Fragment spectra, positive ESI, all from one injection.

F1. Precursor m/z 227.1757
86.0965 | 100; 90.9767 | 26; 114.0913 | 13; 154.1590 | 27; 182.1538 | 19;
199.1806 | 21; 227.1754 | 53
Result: Ion formula C12H23N2O2+; adduct and structure open. Elutes at 3.5 min.
Peak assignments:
m/z 86.0965 C5H12N+ (C7H11NO2 lost)
m/z 114.0913 C6H12NO+ (C6H11NO lost)
m/z 154.1590 C10H20N+ (C2H3NO2 lost)
m/z 182.1538 C11H20NO+ (CH3NO lost)
m/z 199.1806 C11H23N2O+ (CO lost)
m/z 227.1754 C12H23N2O2+ precursor

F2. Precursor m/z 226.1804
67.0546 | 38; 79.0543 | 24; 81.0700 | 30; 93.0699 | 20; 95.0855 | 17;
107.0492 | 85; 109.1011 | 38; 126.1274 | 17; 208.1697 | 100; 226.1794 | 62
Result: Ion formula C13H24NO2+; adduct and structure open. Elutes at 3.6 min.
Peak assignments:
m/z 67.0546 C5H7+ (C8H17NO2 lost)
m/z 79.0543 C6H7+ (C7H17NO2 lost)
m/z 81.0700 C6H9+ (C7H15NO2 lost)
m/z 93.0699 C7H9+ (C6H15NO2 lost)
m/z 95.0855 C7H11+ (C6H13NO2 lost)
m/z 107.0492 C7H7O+ (C6H17NO lost)
m/z 109.1011 C8H13+ (C5H11NO2 lost)
m/z 126.1274 C8H16N+ (C5H8O2 lost)
m/z 208.1697 C13H22NO+ (H2O lost)
m/z 226.1794 C13H24NO2+ precursor

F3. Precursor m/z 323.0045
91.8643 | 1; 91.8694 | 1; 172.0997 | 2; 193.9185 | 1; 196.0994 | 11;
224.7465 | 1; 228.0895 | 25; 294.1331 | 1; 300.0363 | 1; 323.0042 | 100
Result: No confident match or formula. Elutes at 3.6 min.

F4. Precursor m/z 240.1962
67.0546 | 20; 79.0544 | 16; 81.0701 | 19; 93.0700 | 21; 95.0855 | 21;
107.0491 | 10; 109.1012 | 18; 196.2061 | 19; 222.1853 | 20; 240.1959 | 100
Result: Ion formula C14H26NO2+; adduct and structure open. Elutes at 3.8 min.
Peak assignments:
m/z 67.0546 C5H7+ (C9H19NO2 lost)
m/z 79.0544 C6H7+ (C8H19NO2 lost)
m/z 81.0701 C6H9+ (C8H17NO2 lost)
m/z 93.0700 C7H9+ (C7H17NO2 lost)
m/z 95.0855 C7H11+ (C7H15NO2 lost)
m/z 107.0491 C7H7O+ (C7H19NO lost)
m/z 109.1012 C8H13+ (C6H13NO2 lost)
m/z 196.2061 C13H26N+ (CO2 lost)
m/z 222.1853 C14H24NO+ (H2O lost)
m/z 240.1959 C14H26NO2+ precursor

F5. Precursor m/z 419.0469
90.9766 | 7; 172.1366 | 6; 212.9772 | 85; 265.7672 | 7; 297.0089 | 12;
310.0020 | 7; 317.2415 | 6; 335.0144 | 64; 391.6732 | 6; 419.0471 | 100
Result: No confident match or formula. Elutes at 3.8 min.

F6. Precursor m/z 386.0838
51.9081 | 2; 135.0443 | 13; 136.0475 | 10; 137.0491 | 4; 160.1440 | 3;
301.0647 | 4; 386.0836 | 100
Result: Not annotated. Elutes at 4.1 min.

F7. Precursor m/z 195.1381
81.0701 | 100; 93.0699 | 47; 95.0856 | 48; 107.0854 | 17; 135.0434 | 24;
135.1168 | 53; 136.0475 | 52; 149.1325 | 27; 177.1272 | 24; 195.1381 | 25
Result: Ion formula C12H19O2+; adduct and structure open. Elutes at 4.1 min.
Peak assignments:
m/z 81.0701 C6H9+ (C6H10O2 lost)
m/z 93.0699 C7H9+ (C5H10O2 lost)
m/z 95.0856 C7H11+ (C5H8O2 lost)
m/z 107.0854 C8H11+ (C4H8O2 lost)
m/z 135.1168 C10H15+ (C2H4O2 lost)
m/z 149.1325 C11H17+ (CH2O2 lost)
m/z 177.1272 C12H17O+ (H2O lost)
m/z 195.1381 C12H19O2+ precursor

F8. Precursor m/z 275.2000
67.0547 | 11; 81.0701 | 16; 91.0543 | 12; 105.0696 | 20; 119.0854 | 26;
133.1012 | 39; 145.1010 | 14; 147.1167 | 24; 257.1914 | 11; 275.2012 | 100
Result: Ion formula C18H27O2+; adduct and structure open. Elutes at 4.2 min.
Peak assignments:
m/z 67.0547 C5H7+
m/z 81.0701 C6H9+ (C12H18O2 lost)
m/z 91.0543 C7H7+ (C11H20O2 lost)
m/z 105.0696 C8H9+ (C10H18O2 lost)
m/z 119.0854 C9H11+ (C9H16O2 lost)
m/z 133.1012 C10H13+ (C8H14O2 lost)
m/z 145.1010 C11H13+ (C7H14O2 lost)
m/z 147.1167 C11H15+ (C7H12O2 lost)
m/z 275.2012 C18H27O2+ precursor

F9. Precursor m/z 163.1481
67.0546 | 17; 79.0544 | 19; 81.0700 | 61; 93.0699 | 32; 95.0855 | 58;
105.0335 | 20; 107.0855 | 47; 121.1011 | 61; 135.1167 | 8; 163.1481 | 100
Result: Ion formula C12H19+; adduct and structure open. Elutes at 4.3 min.
Peak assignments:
m/z 67.0546 C5H7+ (C7H12 lost)
m/z 79.0544 C6H7+ (C6H12 lost)
m/z 81.0700 C6H9+ (C6H10 lost)
m/z 93.0699 C7H9+ (C5H10 lost)
m/z 95.0855 C7H11+ (C5H8 lost)
m/z 107.0855 C8H11+ (C4H8 lost)
m/z 135.1167 C10H15+ (C2H4 lost)
m/z 163.1481 C12H19+ precursor

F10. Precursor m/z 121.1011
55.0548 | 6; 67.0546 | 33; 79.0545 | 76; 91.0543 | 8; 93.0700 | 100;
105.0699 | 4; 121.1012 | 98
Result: Ion formula C9H13+; adduct and structure open. Elutes at 4.4 min.
Peak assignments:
m/z 55.0548 C4H7+ (C5H6 lost)
m/z 67.0546 C5H7+ (C4H6 lost)
m/z 79.0545 C6H7+ (C3H6 lost)
m/z 91.0543 C7H7+ (C2H6 lost)
m/z 93.0700 C7H9+ (C2H4 lost)
m/z 105.0699 C8H9+ (CH4 lost)

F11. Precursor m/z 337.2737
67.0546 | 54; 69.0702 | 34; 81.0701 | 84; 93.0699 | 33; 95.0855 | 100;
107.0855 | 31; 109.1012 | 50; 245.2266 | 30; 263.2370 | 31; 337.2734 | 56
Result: Ion formula C21H37O3+; adduct and structure open. Elutes at 4.4 min.
Peak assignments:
m/z 67.0546 C5H7+
m/z 69.0702 C5H9+
m/z 81.0701 C6H9+
m/z 93.0699 C7H9+
m/z 95.0855 C7H11+
m/z 107.0855 C8H11+
m/z 109.1012 C8H13+
m/z 245.2266 C18H29+ (C3H8O3 lost)
m/z 263.2370 C18H31O+ (C3H6O2 lost)
m/z 337.2734 C21H37O3+ precursor

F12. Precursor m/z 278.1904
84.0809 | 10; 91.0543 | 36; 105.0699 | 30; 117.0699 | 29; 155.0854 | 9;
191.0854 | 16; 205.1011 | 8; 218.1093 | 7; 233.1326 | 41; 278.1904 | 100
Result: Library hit: Amitriptyline; C20H23N; [M+H]+; c12ccccc1C(=CCCN(C)C)c1ccccc1CC2. A positional isomer or stereoisomer could give the same spectrum. Elutes at 4.5 min.
Peak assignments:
m/z 84.0809 C5H10N+ (C15H14 lost)
m/z 91.0543 C7H7+ benzyl/tropylium
m/z 105.0699 C8H9+ (C12H15N lost)
m/z 117.0699 C9H9+ (C11H15N lost)
m/z 155.0854 C12H11+ (C8H13N lost)
m/z 191.0854 C15H11+ (C5H13N lost)
m/z 205.1011 C16H13+ (*C=C1c2ccccc2CCc2ccccc21)
m/z 218.1093 C17H14+•
m/z 233.1326 C18H17+ (C2H7N lost)
m/z 278.1904 C20H24N+ precursor

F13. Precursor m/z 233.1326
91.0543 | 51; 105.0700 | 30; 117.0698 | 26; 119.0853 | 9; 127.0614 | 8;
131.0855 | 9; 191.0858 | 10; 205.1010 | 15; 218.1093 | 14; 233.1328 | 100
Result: Ion formula C18H17+; adduct and structure open. Elutes at 4.5 min.
Peak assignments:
m/z 91.0543 C7H7+ (C11H10 lost)
m/z 105.0700 C8H9+ (C10H8 lost)
m/z 117.0698 C9H9+ (C9H8 lost)
m/z 119.0853 C9H11+ (C9H6 lost)
m/z 131.0855 C10H11+ (C8H6 lost)
m/z 191.0858 C15H11+ (C3H6 lost)
m/z 205.1010 C16H13+ (C2H4 lost)
m/z 218.1093 C17H14+•
m/z 233.1328 C18H17+ precursor

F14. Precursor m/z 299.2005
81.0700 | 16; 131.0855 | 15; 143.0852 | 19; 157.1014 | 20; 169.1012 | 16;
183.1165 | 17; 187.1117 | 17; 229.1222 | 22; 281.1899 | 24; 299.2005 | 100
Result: Ion formula C20H27O2+; adduct and structure open. Elutes at 4.5 min.
Peak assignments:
m/z 81.0700 C6H9+
m/z 131.0855 C10H11+ (C10H16O2 lost)
m/z 143.0852 C11H11+ (C9H16O2 lost)
m/z 157.1014 C12H13+ (C8H14O2 lost)
m/z 169.1012 C13H13+ (C7H14O2 lost)
m/z 183.1165 C14H15+ (C6H12O2 lost)
m/z 187.1117 C13H15O+ (C7H12O lost)
m/z 229.1222 C15H17O2+ (C5H10 lost)
m/z 281.1899 C20H25O+ (H2O lost)
m/z 299.2005 C20H27O2+ precursor

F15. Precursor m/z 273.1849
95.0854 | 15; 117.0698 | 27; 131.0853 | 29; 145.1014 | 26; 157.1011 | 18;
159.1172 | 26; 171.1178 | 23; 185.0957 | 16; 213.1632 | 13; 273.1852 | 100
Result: Ion formula C18H25O2+; adduct and structure open. Elutes at 4.7 min.
Peak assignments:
m/z 95.0854 C7H11+ (C11H14O2 lost)
m/z 117.0698 C9H9+ (C9H16O2 lost)
m/z 131.0853 C10H11+ (C8H14O2 lost)
m/z 145.1014 C11H13+ (C7H12O2 lost)
m/z 157.1011 C12H13+ (C6H12O2 lost)
m/z 159.1172 C12H15+ (C6H10O2 lost)
m/z 185.0957 C13H13O+ (C5H12O lost)
m/z 213.1632 C16H21+ (C2H4O2 lost)
m/z 273.1852 C18H25O2+ precursor

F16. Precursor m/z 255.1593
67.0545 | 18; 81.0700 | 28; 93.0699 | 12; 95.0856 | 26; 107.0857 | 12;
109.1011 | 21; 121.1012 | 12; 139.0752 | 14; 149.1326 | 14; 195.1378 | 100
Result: Ion formula C14H23O4+; adduct and structure open. Elutes at 4.8 min.
Peak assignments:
m/z 67.0545 C5H7+ (C9H16O4 lost)
m/z 81.0700 C6H9+ (C8H14O4 lost)
m/z 93.0699 C7H9+ (C7H14O4 lost)
m/z 95.0856 C7H11+ (C7H12O4 lost)
m/z 107.0857 C8H11+ (C6H12O4 lost)
m/z 109.1011 C8H13+ (C6H10O4 lost)
m/z 139.0752 C8H11O2+ (C6H12O2 lost)
m/z 149.1326 C11H17+ (C3H6O4 lost)
m/z 195.1378 C12H19O2+ (C2H4O2 lost)

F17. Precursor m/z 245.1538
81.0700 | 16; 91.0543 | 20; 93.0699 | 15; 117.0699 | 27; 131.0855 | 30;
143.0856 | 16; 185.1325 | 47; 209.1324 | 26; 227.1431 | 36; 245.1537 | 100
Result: Ion formula C16H21O2+; adduct and structure open. Elutes at 4.8 min.
Peak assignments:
m/z 81.0700 C6H9+ (C10H12O2 lost)
m/z 91.0543 C7H7+ (C9H14O2 lost)
m/z 93.0699 C7H9+ (C9H12O2 lost)
m/z 117.0699 C9H9+ (C7H12O2 lost)
m/z 131.0855 C10H11+ (C6H10O2 lost)
m/z 143.0856 C11H11+ (C5H10O2 lost)
m/z 185.1325 C14H17+ (C2H4O2 lost)
m/z 209.1324 C16H17+ (2 H2O lost)
m/z 227.1431 C16H19O+ (H2O lost)
m/z 245.1537 C16H21O2+ precursor

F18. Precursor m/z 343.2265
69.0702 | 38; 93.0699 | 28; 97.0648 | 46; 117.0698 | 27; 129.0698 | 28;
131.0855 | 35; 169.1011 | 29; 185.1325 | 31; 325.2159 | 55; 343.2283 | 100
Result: Ion formula C22H31O3+; adduct and structure open. Elutes at 4.9 min.
Peak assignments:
m/z 69.0702 C5H9+
m/z 93.0699 C7H9+
m/z 97.0648 C6H9O+
m/z 117.0698 C9H9+
m/z 129.0698 C10H9+
m/z 131.0855 C10H11+
m/z 169.1011 C13H13+ (C9H18O3 lost)
m/z 185.1325 C14H17+ (C8H14O3 lost)
m/z 325.2159 C22H29O2+ (H2O lost)
m/z 343.2283 C22H31O3+ precursor
Possible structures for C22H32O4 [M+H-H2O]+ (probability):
Iloprost, CC#CCC(C)C(O)C=CC1C(O)CC2CC(=CCCCC(=O)O)CC21 20%
other 80%

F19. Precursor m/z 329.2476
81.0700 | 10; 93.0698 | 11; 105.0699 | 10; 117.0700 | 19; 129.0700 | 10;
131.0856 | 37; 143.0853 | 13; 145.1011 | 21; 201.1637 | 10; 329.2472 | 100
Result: Ion formula C22H33O2+; adduct and structure open. Elutes at 4.9 min.
Peak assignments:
m/z 81.0700 C6H9+
m/z 93.0698 C7H9+
m/z 105.0699 C8H9+
m/z 117.0700 C9H9+
m/z 129.0700 C10H9+
m/z 131.0856 C10H11+ (C12H22O2 lost)
m/z 143.0853 C11H11+ (C11H22O2 lost)
m/z 145.1011 C11H13+ (C11H20O2 lost)
m/z 201.1637 C15H21+ (C7H12O2 lost)
m/z 329.2472 C22H33O2+ precursor

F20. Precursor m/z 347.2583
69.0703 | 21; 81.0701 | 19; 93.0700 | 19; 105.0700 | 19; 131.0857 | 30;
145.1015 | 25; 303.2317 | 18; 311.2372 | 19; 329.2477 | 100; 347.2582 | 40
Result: Ion formula C22H35O3+; adduct and structure open. Elutes at 4.9 min.
Peak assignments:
m/z 69.0703 C5H9+
m/z 81.0701 C6H9+
m/z 93.0700 C7H9+
m/z 105.0700 C8H9+
m/z 131.0857 C10H11+
m/z 145.1015 C11H13+
m/z 303.2317 C20H31O2+ (C2H4O lost)
m/z 311.2372 C22H31O+ (2 H2O lost)
m/z 329.2477 C22H33O2+ (H2O lost)
m/z 347.2582 C22H35O3+ precursor
Possible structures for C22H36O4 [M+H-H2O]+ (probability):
Ciprostene (calcium salt), CCCCCC(O)C=CC1C(O)CC2(C)CC(=CCCCC(=O)O)CC12 11%
CCCCCC(O)C=CC1C(O)CC2CC(C(C)CCCC(=O)O)=CC21 8%
other 81%

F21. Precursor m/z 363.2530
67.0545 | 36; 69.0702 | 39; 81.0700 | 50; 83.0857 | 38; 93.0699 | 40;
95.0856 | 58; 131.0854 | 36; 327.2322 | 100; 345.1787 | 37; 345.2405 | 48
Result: Ion formula C22H35O4+; adduct and structure open. Elutes at 5.0 min.
Peak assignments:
m/z 67.0545 C5H7+
m/z 69.0702 C5H9+
m/z 81.0700 C6H9+
m/z 83.0857 C6H11+
m/z 93.0699 C7H9+
m/z 95.0856 C7H11+
m/z 131.0854 C10H11+
m/z 327.2322 C22H31O2+ (2 H2O lost)

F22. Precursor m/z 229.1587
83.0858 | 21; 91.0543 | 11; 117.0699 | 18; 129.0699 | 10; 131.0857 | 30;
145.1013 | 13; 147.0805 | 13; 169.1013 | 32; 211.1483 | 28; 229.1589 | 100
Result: Ion formula C16H21O+; adduct and structure open. Elutes at 5.0 min.
Peak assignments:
m/z 83.0858 C6H11+ (C10H10O lost)
m/z 91.0543 C7H7+ (C9H14O lost)
m/z 117.0699 C9H9+ (C7H12O lost)
m/z 129.0699 C10H9+ (C6H12O lost)
m/z 131.0857 C10H11+ (C6H10O lost)
m/z 145.1013 C11H13+ (C5H8O lost)
m/z 147.0805 C10H11O+ (C6H10 lost)
m/z 169.1013 C13H13+ (C3H8O lost)
m/z 211.1483 C16H19+ (H2O lost)
m/z 229.1589 C16H21O+ precursor

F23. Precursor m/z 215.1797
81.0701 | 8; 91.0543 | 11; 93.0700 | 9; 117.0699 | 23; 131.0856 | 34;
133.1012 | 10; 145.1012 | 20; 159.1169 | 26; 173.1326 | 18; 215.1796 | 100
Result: Ion formula C16H23+; adduct and structure open. Elutes at 5.1 min.
Peak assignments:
m/z 81.0701 C6H9+ (C10H14 lost)
m/z 91.0543 C7H7+ (C9H16 lost)
m/z 93.0700 C7H9+ (C9H14 lost)
m/z 117.0699 C9H9+ (C7H14 lost)
m/z 131.0856 C10H11+ (C6H12 lost)
m/z 133.1012 C10H13+ (C6H10 lost)
m/z 145.1012 C11H13+ (C5H10 lost)
m/z 159.1169 C12H15+ (C4H8 lost)
m/z 173.1326 C13H17+ (C3H6 lost)
m/z 215.1796 C16H23+ precursor

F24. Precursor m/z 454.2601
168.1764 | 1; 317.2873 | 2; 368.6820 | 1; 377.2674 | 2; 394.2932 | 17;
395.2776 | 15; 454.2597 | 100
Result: No annotation. Elutes at 5.1 min.

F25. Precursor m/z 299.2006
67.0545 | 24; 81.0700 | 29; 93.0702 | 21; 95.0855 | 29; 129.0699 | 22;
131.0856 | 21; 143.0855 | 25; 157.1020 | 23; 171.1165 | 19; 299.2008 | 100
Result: Ion formula C20H27O2+; adduct and structure open. Elutes at 5.1 min.
Peak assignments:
m/z 67.0545 C5H7+
m/z 81.0700 C6H9+
m/z 93.0702 C7H9+
m/z 95.0855 C7H11+
m/z 129.0699 C10H9+ (C10H18O2 lost)
m/z 131.0856 C10H11+ (C10H16O2 lost)
m/z 143.0855 C11H11+ (C9H16O2 lost)
m/z 157.1020 C12H13+ (C8H14O2 lost)
m/z 171.1165 C13H15+ (C7H12O2 lost)
m/z 299.2008 C20H27O2+ precursor

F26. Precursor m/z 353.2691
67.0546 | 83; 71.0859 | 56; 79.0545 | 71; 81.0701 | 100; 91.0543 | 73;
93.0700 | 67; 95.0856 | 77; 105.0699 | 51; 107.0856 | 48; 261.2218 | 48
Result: Likely formula C21H36O4 ([M+H]+, ion C21H37O4+). Elutes at 5.2 min.
Peak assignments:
m/z 67.0546 C5H7+
m/z 71.0859 C5H11+
m/z 79.0545 C6H7+
m/z 81.0701 C6H9+
m/z 91.0543 C7H7+
m/z 93.0700 C7H9+
m/z 95.0856 C7H11+
m/z 105.0699 C8H9+
m/z 107.0856 C8H11+
m/z 261.2218 C18H29O+ (C3H8O3 lost)

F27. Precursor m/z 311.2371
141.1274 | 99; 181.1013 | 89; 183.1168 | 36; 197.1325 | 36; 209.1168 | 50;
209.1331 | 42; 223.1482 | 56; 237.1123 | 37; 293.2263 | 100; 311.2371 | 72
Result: Ion formula C22H31O+; adduct and structure open. Elutes at 5.2 min.
Peak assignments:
m/z 141.1274 C9H17O+ (C13H14 lost)
m/z 181.1013 C14H13+ (C8H18O lost)
m/z 183.1168 C14H15+ (C8H16O lost)
m/z 197.1325 C15H17+ (C7H14O lost)
m/z 209.1331 C16H17+ (C6H14O lost)
m/z 223.1482 C17H19+ (C5H12O lost)
m/z 293.2263 C22H29+ (H2O lost)
m/z 311.2371 C22H31O+ precursor

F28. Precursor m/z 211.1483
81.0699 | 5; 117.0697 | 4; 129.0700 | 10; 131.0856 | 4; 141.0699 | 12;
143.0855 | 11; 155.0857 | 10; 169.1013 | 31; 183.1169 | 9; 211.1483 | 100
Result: Ion formula C16H19+; adduct and structure open. Elutes at 5.2 min.
Peak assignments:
m/z 81.0699 C6H9+ (C10H10 lost)
m/z 117.0697 C9H9+ (C7H10 lost)
m/z 129.0700 C10H9+ (C6H10 lost)
m/z 131.0856 C10H11+ (C6H8 lost)
m/z 141.0699 C11H9+ (C5H10 lost)
m/z 143.0855 C11H11+ (C5H8 lost)
m/z 155.0857 C12H11+ (C4H8 lost)
m/z 169.1013 C13H13+ (C3H6 lost)
m/z 183.1169 C14H15+ (C2H4 lost)
m/z 211.1483 C16H19+ precursor

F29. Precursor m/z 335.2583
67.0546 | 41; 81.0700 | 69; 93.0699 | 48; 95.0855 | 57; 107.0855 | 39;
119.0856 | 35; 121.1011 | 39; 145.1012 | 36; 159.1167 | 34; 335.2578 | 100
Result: Ion formula C21H35O3+; adduct and structure open. Elutes at 5.3 min.
Peak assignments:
m/z 67.0546 C5H7+
m/z 81.0700 C6H9+
m/z 93.0699 C7H9+
m/z 95.0855 C7H11+
m/z 107.0855 C8H11+
m/z 119.0856 C9H11+
m/z 145.1012 C11H13+ (C10H22O3 lost)
m/z 159.1167 C12H15+ (C9H20O3 lost)
m/z 335.2578 C21H35O3+ precursor

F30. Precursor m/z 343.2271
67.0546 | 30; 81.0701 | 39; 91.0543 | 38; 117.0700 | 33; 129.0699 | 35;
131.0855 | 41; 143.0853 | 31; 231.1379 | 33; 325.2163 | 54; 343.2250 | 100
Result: Ion formula C22H31O3+; adduct and structure open. Elutes at 5.3 min.
Peak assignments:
m/z 67.0546 C5H7+
m/z 81.0701 C6H9+
m/z 91.0543 C7H7+
m/z 117.0700 C9H9+
m/z 129.0699 C10H9+
m/z 131.0855 C10H11+
m/z 143.0853 C11H11+
m/z 231.1379 C15H19O2+ (C7H12O lost)
m/z 325.2163 C22H29O2+ (H2O lost)
m/z 343.2250 C22H31O3+ precursor

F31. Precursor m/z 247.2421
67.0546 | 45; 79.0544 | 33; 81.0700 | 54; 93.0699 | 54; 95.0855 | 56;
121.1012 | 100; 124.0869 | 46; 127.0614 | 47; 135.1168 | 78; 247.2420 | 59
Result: Ion formula C18H31+; adduct and structure open. Elutes at 5.3 min.
Peak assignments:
m/z 67.0546 C5H7+ (C13H24 lost)
m/z 79.0544 C6H7+ (C12H24 lost)
m/z 81.0700 C6H9+ (C12H22 lost)
m/z 93.0699 C7H9+ (C11H22 lost)
m/z 95.0855 C7H11+ (C11H20 lost)
m/z 135.1168 C10H15+ (C8H16 lost)
m/z 247.2420 C18H31+ precursor

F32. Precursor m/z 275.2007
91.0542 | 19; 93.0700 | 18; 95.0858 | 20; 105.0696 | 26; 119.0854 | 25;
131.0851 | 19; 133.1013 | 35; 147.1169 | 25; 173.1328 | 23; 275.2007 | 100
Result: Ion formula C18H27O2+; adduct and structure open. Elutes at 5.3 min.
Peak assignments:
m/z 91.0542 C7H7+ (C11H20O2 lost)
m/z 93.0700 C7H9+ (C11H18O2 lost)
m/z 95.0858 C7H11+ (C11H16O2 lost)
m/z 105.0696 C8H9+ (C10H18O2 lost)
m/z 119.0854 C9H11+ (C9H16O2 lost)
m/z 131.0851 C10H11+ (C8H16O2 lost)
m/z 133.1013 C10H13+ (C8H14O2 lost)
m/z 147.1169 C11H15+ (C7H12O2 lost)
m/z 173.1328 C13H17+ (C5H10O2 lost)
m/z 275.2007 C18H27O2+ precursor

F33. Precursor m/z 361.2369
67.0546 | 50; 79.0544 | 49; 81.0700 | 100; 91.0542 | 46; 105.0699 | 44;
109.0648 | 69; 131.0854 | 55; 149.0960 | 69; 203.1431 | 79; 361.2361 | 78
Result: Ion formula C22H33O4+; adduct and structure open. Elutes at 5.4 min.
Peak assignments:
m/z 67.0546 C5H7+
m/z 79.0544 C6H7+
m/z 81.0700 C6H9+
m/z 91.0542 C7H7+
m/z 105.0699 C8H9+
m/z 109.0648 C7H9O+
m/z 131.0854 C10H11+
m/z 149.0960 C10H13O+
m/z 203.1431 C14H19O+ (C8H14O3 lost)
m/z 361.2361 C22H33O4+ precursor

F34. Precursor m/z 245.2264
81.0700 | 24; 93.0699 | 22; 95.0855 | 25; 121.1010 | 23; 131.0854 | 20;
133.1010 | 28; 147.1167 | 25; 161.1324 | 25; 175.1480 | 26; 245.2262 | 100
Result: Ion formula C18H29+; adduct and structure open. Elutes at 5.4 min.
Peak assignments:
m/z 81.0700 C6H9+ (C12H20 lost)
m/z 93.0699 C7H9+ (C11H20 lost)
m/z 95.0855 C7H11+ (C11H18 lost)
m/z 131.0854 C10H11+ (C8H18 lost)
m/z 133.1010 C10H13+ (C8H16 lost)
m/z 147.1167 C11H15+ (C7H14 lost)
m/z 161.1324 C12H17+ (C6H12 lost)
m/z 175.1480 C13H19+ (C5H10 lost)
m/z 245.2262 C18H29+ precursor

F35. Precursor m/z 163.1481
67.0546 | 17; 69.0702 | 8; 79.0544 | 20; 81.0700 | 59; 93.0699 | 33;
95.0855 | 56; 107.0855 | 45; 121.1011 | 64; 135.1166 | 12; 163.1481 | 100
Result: Ion formula C12H19+; adduct and structure open. Elutes at 5.4 min.
Peak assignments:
m/z 67.0546 C5H7+ (C7H12 lost)
m/z 69.0702 C5H9+ (C7H10 lost)
m/z 79.0544 C6H7+ (C6H12 lost)
m/z 81.0700 C6H9+ (C6H10 lost)
m/z 93.0699 C7H9+ (C5H10 lost)
m/z 95.0855 C7H11+ (C5H8 lost)
m/z 107.0855 C8H11+ (C4H8 lost)
m/z 135.1166 C10H15+ (C2H4 lost)
m/z 163.1481 C12H19+ precursor

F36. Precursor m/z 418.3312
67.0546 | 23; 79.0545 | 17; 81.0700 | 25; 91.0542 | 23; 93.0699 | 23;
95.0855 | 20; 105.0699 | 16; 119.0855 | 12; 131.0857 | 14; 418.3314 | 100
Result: Ion formula C26H44NO3+; adduct and structure open. Elutes at 5.4 min.
Peak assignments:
m/z 67.0546 C5H7+
m/z 79.0545 C6H7+
m/z 81.0700 C6H9+
m/z 91.0542 C7H7+
m/z 93.0699 C7H9+
m/z 95.0855 C7H11+
m/z 105.0699 C8H9+
m/z 119.0855 C9H11+
m/z 131.0857 C10H11+
m/z 418.3314 C26H44NO3+ precursor

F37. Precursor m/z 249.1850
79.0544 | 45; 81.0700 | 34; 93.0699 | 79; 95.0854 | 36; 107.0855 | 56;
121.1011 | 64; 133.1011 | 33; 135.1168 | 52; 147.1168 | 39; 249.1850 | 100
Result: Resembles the [M+H-H2O]+ spectrum of FA 18:3;O (m/z 277.2162); the precursor differs by -C2H4. 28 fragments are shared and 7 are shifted. Ion formula C16H25O2+. Treat the relationship as a lead only. Elutes at 5.4 min.
Peak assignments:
m/z 79.0544 C6H7+ (C10H18O2 lost)
m/z 81.0700 C6H9+ (C10H16O2 lost)
m/z 93.0699 C7H9+ (C9H16O2 lost)
m/z 95.0854 C7H11+ (C9H14O2 lost)
m/z 107.0855 C8H11+ (C8H14O2 lost)
m/z 133.1011 C10H13+ (C6H12O2 lost)
m/z 135.1168 C10H15+ (C6H10O2 lost)
m/z 147.1168 C11H15+ (C5H10O2 lost)
m/z 249.1850 C16H25O2+ precursor

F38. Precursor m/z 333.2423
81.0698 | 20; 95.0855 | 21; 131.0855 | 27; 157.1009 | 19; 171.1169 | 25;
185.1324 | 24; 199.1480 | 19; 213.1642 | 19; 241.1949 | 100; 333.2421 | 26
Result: Ion formula C21H33O3+; adduct and structure open. Elutes at 5.4 min.
Peak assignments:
m/z 81.0698 C6H9+
m/z 95.0855 C7H11+
m/z 131.0855 C10H11+
m/z 157.1009 C12H13+ (C9H20O3 lost)
m/z 171.1169 C13H15+ (C8H18O3 lost)
m/z 185.1324 C14H17+ (C7H16O3 lost)
m/z 199.1480 C15H19+ (C6H14O3 lost)
m/z 213.1642 C16H21+ (C5H12O3 lost)
m/z 241.1949 C18H25+ (C3H8O3 lost)
m/z 333.2421 C21H33O3+ precursor

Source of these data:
Source given for the study: environmental samples
Mass spectrometer: Q Exactive
Study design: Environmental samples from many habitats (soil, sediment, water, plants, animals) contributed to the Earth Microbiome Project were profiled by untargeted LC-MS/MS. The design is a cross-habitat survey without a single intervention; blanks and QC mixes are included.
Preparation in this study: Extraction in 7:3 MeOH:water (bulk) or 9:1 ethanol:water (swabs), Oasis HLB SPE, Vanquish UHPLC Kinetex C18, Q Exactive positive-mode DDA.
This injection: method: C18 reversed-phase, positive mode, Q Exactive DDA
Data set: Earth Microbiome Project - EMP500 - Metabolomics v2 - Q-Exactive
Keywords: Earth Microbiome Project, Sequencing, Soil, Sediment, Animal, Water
